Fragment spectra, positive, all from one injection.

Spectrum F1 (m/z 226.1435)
add_peak(226.1427, 42.8) "C12H20NO3+ precursor" / add_peak(208.1324, 100.0) "C12H18NO2+ loss of H2O" / add_peak(190.1211, 2.3) / add_peak(185.1278, 4.2) / add_peak(166.0872, 2.5) / add_peak(160.9360, 2.0) / add_peak(138.0909, 21.3) "C8H12NO+ loss of C4H8O2" / add_peak(76.0047, 2.2) / add_peak(71.0498, 8.5) "C4H7O+"
Annotation: Ion C12H20NO3+, likely [M+H]+ of C12H19NO3; structure open. Confidence 0.98. RT = 763 s

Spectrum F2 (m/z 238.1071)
add_peak(238.1064, 100.0) "C12H16NO4+ precursor" / add_peak(220.0959, 6.5) "C12H14NO3+ loss of H2O" / add_peak(197.1277, 2.4) / add_peak(192.1012, 22.2) "C11H14NO2+ loss of CH2O2" / add_peak(180.0648, 17.8) "C9H10NO3+ loss of C3H6O" / add_peak(176.0698, 1.1) "C10H10NO2+ loss of C2H6O2" / add_peak(174.0912, 1.6) "C11H12NO+ loss of CH2O2 + H2O" / add_peak(164.0699, 1.4) "C9H10NO2+ loss of C3H6O2" / add_peak(162.0545, 0.8) / add_peak(154.0860, 1.7) "C8H12NO2+ loss of C4H4O2" / add_peak(148.0750, 5.9) "C9H10NO+ loss of C3H6O3" / add_peak(136.0752, 2.1) "C8H10NO+" / add_peak(85.0287, 1.0) "C4H5O2+" / add_peak(72.0814, 1.6) "C4H10N+"
Annotation: Composition C12H16NO4+; not identified further. Confidence 1.00. RT = 763 s

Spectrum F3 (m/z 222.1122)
add_peak(222.1116, 100.0) "C12H16NO3+ precursor" / add_peak(212.1331, 6.6) / add_peak(204.1012, 61.0) "C12H14NO2+ loss of H2O" / add_peak(176.1058, 63.9) "C11H14NO+ loss of CH2O2" / add_peak(176.0694, 6.1) "C10H10NO2+ loss of C2H6O" / add_peak(173.8577, 6.2) / add_peak(164.0702, 19.8) "C9H10NO2+ loss of C3H6O" / add_peak(109.0187, 6.2)
Annotation: Ion C12H16NO3+, likely [M+H]+ of C12H15NO3; structure open. Confidence 0.94. RT = 768 s

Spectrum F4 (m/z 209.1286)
add_peak(209.1276, 100.0) "C11H17N2O2+ precursor" / add_peak(171.0756, 1.7) / add_peak(163.1224, 1.5) / add_peak(153.0653, 19.6) "C7H9N2O2+ loss of C4H8" / add_peak(125.0707, 72.1) "C6H9N2O+ loss of C5H8O" / add_peak(120.0806, 1.4) / add_peak(70.0656, 4.6) "C4H8N+"
Annotation: Composition C11H17N2O2+; not identified further. Confidence 0.99. RT = 769 s

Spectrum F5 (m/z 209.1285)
add_peak(209.1277, 100.0) "C11H17N2O2+ precursor" / add_peak(153.0652, 17.9) "C7H9N2O2+ loss of C4H8" / add_peak(125.0707, 66.5) "C6H9N2O+ loss of C5H8O" / add_peak(70.0657, 3.8) "C4H8N+"
Annotation: Composition C11H17N2O2+; not identified further. Confidence 0.99. RT = 766 s

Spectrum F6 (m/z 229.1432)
add_peak(229.1429, 12.7) "C12H21O4+ precursor" / add_peak(211.1326, 19.4) "C12H19O3+ loss of H2O" / add_peak(193.1221, 15.9) "C12H17O2+ loss of 2 H2O" / add_peak(183.0209, 6.4) / add_peak(175.1120, 6.1) "C12H15O+ loss of 3 H2O" / add_peak(166.0863, 21.7) / add_peak(141.0543, 9.0) "C7H9O3+ loss of C5H12O" / add_peak(127.0387, 11.4) "C6H7O3+" / add_peak(113.0962, 11.7) "C7H13O+" / add_peak(113.0603, 6.7) "C6H9O2+" / add_peak(95.0858, 100.0) "C7H11+" / add_peak(83.0497, 9.0) "C5H7O+" / add_peak(69.0709, 15.4) "C5H9+" / add_peak(67.0551, 6.5) "C5H7+"
Annotation: Ion C12H21O4+, likely [M+H]+ of C12H20O4; structure open. Confidence 0.93. RT = 765 s

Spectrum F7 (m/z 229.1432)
add_peak(229.1413, 15.7) "C12H21O4+ precursor" / add_peak(214.8351, 6.3) / add_peak(212.0912, 12.0) / add_peak(211.1322, 20.4) "C12H19O3+ loss of H2O" / add_peak(193.1218, 15.2) "C12H17O2+ loss of 2 H2O" / add_peak(166.0856, 16.7) / add_peak(149.0954, 7.0) "C10H13O+ loss of C2H8O3" / add_peak(143.0696, 7.9) "C7H11O3+ loss of C5H10O" / add_peak(127.0385, 8.8) "C6H7O3+" / add_peak(113.0959, 9.3) "C7H13O+" / add_peak(113.0593, 11.1) "C6H9O2+" / add_peak(110.0233, 6.7) / add_peak(95.0858, 100.0) "C7H11+" / add_peak(69.0705, 16.0) "C5H9+"
Annotation: Ion C12H21O4+, likely [M+H]+ of C12H20O4; structure open. Confidence 0.92. RT = 764 s

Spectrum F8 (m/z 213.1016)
add_peak(213.1014, 53.2) "C13H13N2O+ precursor" / add_peak(195.0910, 100.0) "C13H11N2+ loss of H2O" / add_peak(185.0701, 6.8) "C11H9N2O+ loss of C2H4"
Annotation: Tentative composition C13H13N2O+. Confidence 0.65. RT = 769 s.
Structure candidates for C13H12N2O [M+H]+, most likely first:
  Cordysinin C, CC(O)c1nccc2c1[nH]c1ccccc12: 0.16
  other: 0.84

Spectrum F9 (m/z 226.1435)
add_peak(226.1431, 50.9) "C12H20NO3+ precursor" / add_peak(208.1324, 100.0) "C12H18NO2+ loss of H2O" / add_peak(190.1236, 2.6) / add_peak(185.1275, 2.9) / add_peak(166.0862, 6.0) "C9H12NO2+ loss of C3H8O" / add_peak(154.0856, 2.4) / add_peak(138.0909, 27.0) "C8H12NO+ loss of C4H8O2" / add_peak(136.0759, 2.5) / add_peak(71.0498, 9.7) "C4H7O+"
Annotation: Ion C12H20NO3+, likely [M+H]+ of C12H19NO3; structure open. Confidence 0.98. RT = 768 s

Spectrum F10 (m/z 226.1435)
add_peak(226.1428, 45.2) "C12H20NO3+ precursor" / add_peak(208.1324, 100.0) "C12H18NO2+ loss of H2O" / add_peak(190.1214, 3.3) / add_peak(171.1988, 2.6) / add_peak(166.0857, 7.2) "C9H12NO2+ loss of C3H8O" / add_peak(138.0910, 29.9) "C8H12NO+ loss of C4H8O2" / add_peak(71.0499, 8.8) "C4H7O+"
Annotation: Ion C12H20NO3+, likely [M+H]+ of C12H19NO3; structure open. Confidence 0.98. RT = 766 s

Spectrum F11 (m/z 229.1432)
add_peak(229.1415, 13.2) "C12H21O4+ precursor" / add_peak(212.0906, 9.2) / add_peak(211.1317, 14.3) "C12H19O3+ loss of H2O" / add_peak(211.0956, 11.0) / add_peak(193.1221, 11.3) "C12H17O2+ loss of 2 H2O" / add_peak(166.0855, 18.4) / add_peak(132.1017, 7.6) / add_peak(127.0387, 12.2) "C6H7O3+" / add_peak(113.0960, 7.6) "C7H13O+" / add_peak(113.0602, 6.7) "C6H9O2+" / add_peak(95.0858, 100.0) "C7H11+" / add_peak(91.8833, 8.6) / add_peak(83.0493, 7.6) "C5H7O+" / add_peak(69.0706, 12.0) "C5H9+"
Annotation: Ion C12H21O4+, likely [M+H]+ of C12H20O4; structure open. Confidence 0.91. RT = 768 s

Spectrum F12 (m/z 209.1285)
add_peak(209.1276, 100.0) "C11H17N2O2+ precursor" / add_peak(171.0755, 1.3) / add_peak(153.0653, 16.7) "C7H9N2O2+ loss of C4H8" / add_peak(125.0707, 66.2) "C6H9N2O+ loss of C5H8O" / add_peak(120.0809, 2.2) / add_peak(70.0657, 3.6) "C4H8N+"
Annotation: Composition C11H17N2O2+; not identified further. Confidence 0.99. RT = 763 s

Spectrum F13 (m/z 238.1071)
add_peak(238.1064, 100.0) "C12H16NO4+ precursor" / add_peak(220.0962, 8.1) "C12H14NO3+ loss of H2O" / add_peak(197.1280, 8.1) / add_peak(192.1011, 25.1) "C11H14NO2+ loss of CH2O2" / add_peak(180.0647, 16.0) "C9H10NO3+ loss of C3H6O" / add_peak(178.0857, 1.0) "C10H12NO2+ loss of C2H4O2" / add_peak(176.0700, 1.3) "C10H10NO2+ loss of C2H6O2" / add_peak(174.0902, 1.7) "C11H12NO+ loss of CH2O2 + H2O" / add_peak(164.0705, 1.9) "C9H10NO2+ loss of C3H6O2" / add_peak(154.0858, 2.6) "C8H12NO2+ loss of C4H4O2" / add_peak(148.0751, 5.9) "C9H10NO+ loss of C3H6O3" / add_peak(136.0753, 2.2) "C8H10NO+" / add_peak(98.0601, 1.2) "C5H8NO+" / add_peak(72.0815, 5.6) "C4H10N+"
Annotation: Ion C12H16NO4+, likely [M+H]+ of C12H15NO4; structure open. Confidence 0.79. RT = 768 s

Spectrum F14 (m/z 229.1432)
add_peak(229.1427, 21.2) "C12H21O4+ precursor" / add_peak(211.1319, 21.2) "C12H19O3+ loss of H2O" / add_peak(205.0024, 5.6) / add_peak(193.1212, 15.2) "C12H17O2+ loss of 2 H2O" / add_peak(166.0853, 17.7) / add_peak(143.0698, 6.3) "C7H11O3+ loss of C5H10O" / add_peak(127.0385, 14.5) "C6H7O3+" / add_peak(110.0238, 8.5) / add_peak(95.0857, 100.0) "C7H11+" / add_peak(83.0493, 6.5) "C5H7O+" / add_peak(69.0705, 14.1) "C5H9+" / add_peak(63.0684, 4.8)
Annotation: Ion C12H21O4+, likely [M+H]+ of C12H20O4; structure open. Confidence 0.93. RT = 767 s

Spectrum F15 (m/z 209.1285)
add_peak(209.1277, 100.0) "C11H17N2O2+ precursor" / add_peak(171.0758, 1.7) / add_peak(153.0652, 17.7) "C7H9N2O2+ loss of C4H8" / add_peak(125.0707, 68.4) "C6H9N2O+ loss of C5H8O" / add_peak(120.0808, 2.3) / add_peak(70.0657, 4.0) "C4H8N+"
Annotation: Composition C11H17N2O2+; not identified further. Confidence 0.99. RT = 762 s

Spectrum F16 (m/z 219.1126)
add_peak(219.1122, 18.7) "C12H15N2O2+ precursor" / add_peak(201.0533, 2.7) / add_peak(191.1173, 12.9) "C11H15N2O+ loss of CO" / add_peak(174.0908, 6.2) "C11H12NO+ loss of CH3NO" / add_peak(160.0753, 3.1) / add_peak(159.0914, 2.9) / add_peak(146.0964, 8.1) "C10H12N+ loss of C2H3NO2" / add_peak(144.0447, 3.2) / add_peak(120.0806, 100.0) "C8H10N+ loss of C4H5NO2" / add_peak(72.0450, 2.7)
Annotation: Composition C12H15N2O2+; not identified further. Likely class: Carboxylic acids and derivatives. Confidence 1.00. RT = 764 s.
Structure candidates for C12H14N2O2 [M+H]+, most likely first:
  Cyclo(L-Phe-Ala), CC1NC(=O)C(Cc2ccccc2)NC1=O: 0.46
  other: 0.54

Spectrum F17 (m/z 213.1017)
add_peak(213.1013, 46.4) "C13H13N2O+ precursor" / add_peak(195.0910, 100.0) "C13H11N2+ loss of H2O" / add_peak(185.0702, 10.0) "C11H9N2O+ loss of C2H4" / add_peak(95.0856, 2.2)
Annotation: Ion C13H13N2O+, likely [M+H]+ of C13H12N2O; structure open. Confidence 0.90. RT = 768 s.
Structure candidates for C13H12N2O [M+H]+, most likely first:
  Cordysinin C, CC(O)c1nccc2c1[nH]c1ccccc12: 0.18
  other: 0.82

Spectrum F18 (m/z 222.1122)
add_peak(222.1113, 100.0) "C12H16NO3+ precursor" / add_peak(204.1009, 74.7) "C12H14NO2+ loss of H2O" / add_peak(193.2370, 6.5) / add_peak(180.0826, 7.6) / add_peak(176.1061, 56.2) "C11H14NO+ loss of CH2O2" / add_peak(164.0698, 18.3) "C9H10NO2+ loss of C3H6O" / add_peak(141.1461, 6.7) / add_peak(121.0641, 9.3) "C8H9O+" / add_peak(100.9586, 6.7) / add_peak(91.8775, 7.1) / add_peak(65.9264, 5.8) / add_peak(56.9975, 5.5) "C2HO2+"
Annotation: Ion C12H16NO3+, likely [M+H]+ of C12H15NO3; structure open. Confidence 0.92. RT = 766 s

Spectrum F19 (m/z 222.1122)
add_peak(222.1118, 100.0) "C12H16NO3+ precursor" / add_peak(204.1011, 59.8) "C12H14NO2+ loss of H2O" / add_peak(176.1060, 55.4) "C11H14NO+ loss of CH2O2" / add_peak(164.0701, 17.1) "C9H10NO2+ loss of C3H6O" / add_peak(121.0648, 6.4) "C8H9O+" / add_peak(118.9017, 6.3) / add_peak(94.0793, 6.2) / add_peak(58.0239, 5.5)
Annotation: Ion C12H16NO3+, likely [M+H]+ of C12H15NO3; structure open. Confidence 0.94. RT = 767 s

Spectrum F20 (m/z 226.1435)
add_peak(226.1428, 47.9) "C12H20NO3+ precursor" / add_peak(208.1325, 100.0) "C12H18NO2+ loss of H2O" / add_peak(185.1279, 3.4) / add_peak(166.0852, 4.6) "C9H12NO2+ loss of C3H8O" / add_peak(138.0909, 33.4) "C8H12NO+ loss of C4H8O2" / add_peak(91.8832, 2.0) / add_peak(86.0968, 2.3) / add_peak(71.0498, 7.8) "C4H7O+"
Annotation: Ion C12H20NO3+, likely [M+H]+ of C12H19NO3; structure open. Confidence 0.98. RT = 762 s

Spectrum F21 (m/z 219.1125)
add_peak(219.1119, 15.6) "C12H15N2O2+ precursor" / add_peak(211.8401, 2.1) / add_peak(191.1170, 12.3) "C11H15N2O+ loss of CO" / add_peak(174.0910, 6.9) "C11H12NO+ loss of CH3NO" / add_peak(173.0592, 4.0) / add_peak(160.0749, 5.0) "C10H10NO+ loss of C2H5NO" / add_peak(146.0957, 8.0) "C10H12N+ loss of C2H3NO2" / add_peak(144.0434, 2.3) / add_peak(120.0807, 100.0) "C8H10N+ loss of C4H5NO2" / add_peak(86.1069, 2.0)
Annotation: Composition C12H15N2O2+; not identified further. Confidence 1.00. RT = 762 s.
Structure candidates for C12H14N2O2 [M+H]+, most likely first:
  Cyclo(L-Phe-Ala), CC1NC(=O)C(Cc2ccccc2)NC1=O: 0.46
  other: 0.54

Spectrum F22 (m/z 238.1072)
add_peak(238.1064, 100.0) "C12H16NO4+ precursor" / add_peak(220.0963, 7.3) "C12H14NO3+ loss of H2O" / add_peak(202.0846, 0.8) / add_peak(197.1276, 2.9) / add_peak(192.1012, 24.5) "C11H14NO2+ loss of CH2O2" / add_peak(180.0648, 16.6) "C9H10NO3+ loss of C3H6O" / add_peak(176.0701, 1.1) "C10H10NO2+ loss of C2H6O2" / add_peak(174.0907, 2.0) "C11H12NO+ loss of CH2O2 + H2O" / add_peak(164.0696, 1.6) "C9H10NO2+ loss of C3H6O2" / add_peak(154.0858, 2.1) "C8H12NO2+ loss of C4H4O2" / add_peak(148.0752, 5.6) "C9H10NO+ loss of C3H6O3" / add_peak(136.0753, 2.6) "C8H10NO+" / add_peak(136.0386, 0.8) / add_peak(72.0814, 1.2) "C4H10N+"
Annotation: Composition C12H16NO4+; not identified further. Confidence 1.00. RT = 762 s

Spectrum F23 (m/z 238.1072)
add_peak(238.1064, 100.0) "C12H16NO4+ precursor" / add_peak(220.0959, 6.9) "C12H14NO3+ loss of H2O" / add_peak(197.1279, 3.5) / add_peak(192.1012, 21.0) "C11H14NO2+ loss of CH2O2" / add_peak(180.0647, 15.7) "C9H10NO3+ loss of C3H6O" / add_peak(176.0697, 0.8) / add_peak(174.0910, 2.3) "C11H12NO+ loss of CH2O2 + H2O" / add_peak(164.0694, 2.3) "C9H10NO2+ loss of C3H6O2" / add_peak(154.0855, 1.8) "C8H12NO2+ loss of C4H4O2" / add_peak(148.0751, 5.9) "C9H10NO+ loss of C3H6O3" / add_peak(136.0755, 1.4) "C8H10NO+" / add_peak(136.0389, 0.9) "C7H6NO2+" / add_peak(85.0288, 1.2) "C4H5O2+" / add_peak(72.0812, 2.1) "C4H10N+"
Annotation: Composition C12H16NO4+; not identified further. Confidence 1.00. RT = 765 s

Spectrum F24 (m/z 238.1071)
add_peak(238.1064, 100.0) "C12H16NO4+ precursor" / add_peak(220.0960, 6.7) "C12H14NO3+ loss of H2O" / add_peak(202.0862, 1.1) "C12H12NO2+ loss of 2 H2O" / add_peak(197.1282, 3.3) / add_peak(192.1012, 22.5) "C11H14NO2+ loss of CH2O2" / add_peak(180.0648, 18.3) "C9H10NO3+ loss of C3H6O" / add_peak(176.0699, 1.1) "C10H10NO2+ loss of C2H6O2" / add_peak(174.0904, 1.6) "C11H12NO+ loss of CH2O2 + H2O" / add_peak(164.0703, 1.6) "C9H10NO2+ loss of C3H6O2" / add_peak(154.0854, 2.1) "C8H12NO2+ loss of C4H4O2" / add_peak(148.0748, 5.3) "C9H10NO+ loss of C3H6O3" / add_peak(136.0748, 2.1) "C8H10NO+" / add_peak(136.0386, 0.9) "C7H6NO2+" / add_peak(72.0816, 1.8) "C4H10N+"
Annotation: Composition C12H16NO4+; not identified further. Confidence 1.00. RT = 766 s

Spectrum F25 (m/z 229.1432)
add_peak(229.1423, 13.5) "C12H21O4+ precursor" / add_peak(212.0905, 13.0) / add_peak(211.1317, 14.8) "C12H19O3+ loss of H2O" / add_peak(193.1215, 15.5) "C12H17O2+ loss of 2 H2O" / add_peak(172.0060, 6.9) / add_peak(166.0856, 36.9) / add_peak(141.0541, 10.0) "C7H9O3+ loss of C5H12O" / add_peak(127.0386, 9.7) "C6H7O3+" / add_peak(113.0957, 15.9) "C7H13O+" / add_peak(113.0598, 10.9) "C6H9O2+" / add_peak(95.0857, 100.0) "C7H11+" / add_peak(93.0700, 7.0) "C7H9+" / add_peak(86.0968, 8.6) / add_peak(69.0706, 21.7) "C5H9+"
Annotation: Ion C12H21O4+, likely [M+H]+ of C12H20O4; structure open. Confidence 0.92. RT = 762 s

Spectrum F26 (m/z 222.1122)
add_peak(222.1116, 100.0) "C12H16NO3+ precursor" / add_peak(204.1012, 71.8) "C12H14NO2+ loss of H2O" / add_peak(176.1063, 61.7) "C11H14NO+ loss of CH2O2" / add_peak(164.0703, 13.6) "C9H10NO2+ loss of C3H6O" / add_peak(162.0905, 7.0) "C10H12NO+ loss of C2H4O2" / add_peak(152.0699, 6.0) "C8H10NO2+ loss of C4H6O" / add_peak(145.0653, 6.5) "C10H9O+ loss of C2H7NO2" / add_peak(91.9485, 5.5) / add_peak(84.0764, 6.1)
Annotation: Ion C12H16NO3+, likely [M+H]+ of C12H15NO3; structure open. Confidence 0.96. RT = 770 s

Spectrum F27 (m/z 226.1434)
add_peak(226.1429, 50.2) "C12H20NO3+ precursor" / add_peak(208.1324, 100.0) "C12H18NO2+ loss of H2O" / add_peak(208.1011, 3.2) / add_peak(190.1235, 2.6) / add_peak(185.1281, 2.8) / add_peak(166.0862, 5.3) "C9H12NO2+ loss of C3H8O" / add_peak(138.0909, 28.3) "C8H12NO+ loss of C4H8O2" / add_peak(71.0500, 5.8) "C4H7O+"
Annotation: Ion C12H20NO3+, likely [M+H]+ of C12H19NO3; structure open. Confidence 0.98. RT = 769 s

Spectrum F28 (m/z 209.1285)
add_peak(209.1276, 100.0) "C11H17N2O2+ precursor" / add_peak(171.0755, 1.4) / add_peak(153.0652, 17.3) "C7H9N2O2+ loss of C4H8" / add_peak(125.0707, 63.4) "C6H9N2O+ loss of C5H8O" / add_peak(70.0656, 3.6) "C4H8N+"
Annotation: Composition C11H17N2O2+; not identified further. Confidence 0.99. RT = 767 s

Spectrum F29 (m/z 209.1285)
add_peak(209.1276, 100.0) "C11H17N2O2+ precursor" / add_peak(181.1329, 1.5) / add_peak(153.0653, 17.9) "C7H9N2O2+ loss of C4H8" / add_peak(125.0707, 65.5) "C6H9N2O+ loss of C5H8O" / add_peak(70.0657, 3.4) "C4H8N+"
Annotation: Composition C11H17N2O2+; not identified further. Confidence 0.99. RT = 765 s

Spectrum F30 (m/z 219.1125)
add_peak(219.1124, 21.1) "C12H15N2O2+ precursor" / add_peak(191.1169, 12.2) "C11H15N2O+ loss of CO" / add_peak(174.0910, 4.7) "C11H12NO+ loss of CH3NO" / add_peak(160.0752, 2.1) / add_peak(159.0904, 2.2) / add_peak(146.0961, 7.1) "C10H12N+ loss of C2H3NO2" / add_peak(144.0437, 6.6) "C9H6NO+ loss of C3H9NO" / add_peak(128.0580, 2.6) / add_peak(120.0807, 100.0) "C8H10N+ loss of C4H5NO2" / add_peak(72.0450, 3.0)
Annotation: Composition C12H15N2O2+; not identified further. Confidence 1.00. RT = 769 s.
Structure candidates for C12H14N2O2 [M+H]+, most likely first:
  Cyclo(L-Phe-Ala), CC1NC(=O)C(Cc2ccccc2)NC1=O: 0.46
  other: 0.54

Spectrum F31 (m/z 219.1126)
add_peak(219.1121, 18.1) "C12H15N2O2+ precursor" / add_peak(201.0525, 2.8) / add_peak(191.1172, 13.0) "C11H15N2O+ loss of CO" / add_peak(174.0912, 6.7) "C11H12NO+ loss of CH3NO" / add_peak(173.0601, 2.2) / add_peak(160.0757, 2.6) / add_peak(159.0913, 2.1) / add_peak(146.0965, 8.6) "C10H12N+ loss of C2H3NO2" / add_peak(128.0580, 2.7) / add_peak(120.0806, 100.0) "C8H10N+ loss of C4H5NO2" / add_peak(91.0545, 2.1)
Annotation: Composition C12H15N2O2+; not identified further. Likely class: Carboxylic acids and derivatives. Confidence 1.00. RT = 765 s.
Structure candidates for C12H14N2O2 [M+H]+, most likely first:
  Cyclo(L-Phe-Ala), CC1NC(=O)C(Cc2ccccc2)NC1=O: 0.46
  other: 0.54

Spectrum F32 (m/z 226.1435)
add_peak(226.1429, 51.9) "C12H20NO3+ precursor" / add_peak(208.1324, 100.0) "C12H18NO2+ loss of H2O" / add_peak(190.1214, 3.2) / add_peak(185.1278, 4.6) / add_peak(171.0082, 2.2) / add_peak(166.0856, 6.0) "C9H12NO2+ loss of C3H8O" / add_peak(138.0908, 29.3) "C8H12NO+ loss of C4H8O2" / add_peak(71.0498, 6.5) "C4H7O+"
Annotation: Ion C12H20NO3+, likely [M+H]+ of C12H19NO3; structure open. Confidence 0.98. RT = 765 s

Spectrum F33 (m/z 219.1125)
add_peak(219.1122, 18.7) "C12H15N2O2+ precursor" / add_peak(191.1177, 11.6) "C11H15N2O+ loss of CO" / add_peak(174.0907, 7.0) "C11H12NO+ loss of CH3NO" / add_peak(173.0588, 2.0) / add_peak(160.0753, 3.4) / add_peak(146.0963, 8.9) "C10H12N+ loss of C2H3NO2" / add_peak(144.0439, 3.8) / add_peak(128.0581, 2.7) / add_peak(120.0806, 100.0) "C8H10N+ loss of C4H5NO2" / add_peak(91.0546, 2.2) / add_peak(72.0451, 4.1) "C3H6NO+"
Annotation: Composition C12H15N2O2+; not identified further. Likely class: Carboxylic acids and derivatives. Confidence 1.00. RT = 766 s.
Structure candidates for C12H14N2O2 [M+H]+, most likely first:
  Cyclo(L-Phe-Ala), CC1NC(=O)C(Cc2ccccc2)NC1=O: 0.46
  other: 0.54

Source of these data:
Sample origin: Streptomyces coelicolor
Mass spectrometer: Diones UltiMate 3000
Preparation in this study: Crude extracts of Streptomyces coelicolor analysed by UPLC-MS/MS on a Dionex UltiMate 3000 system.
Project: Streptomyces data August 2019
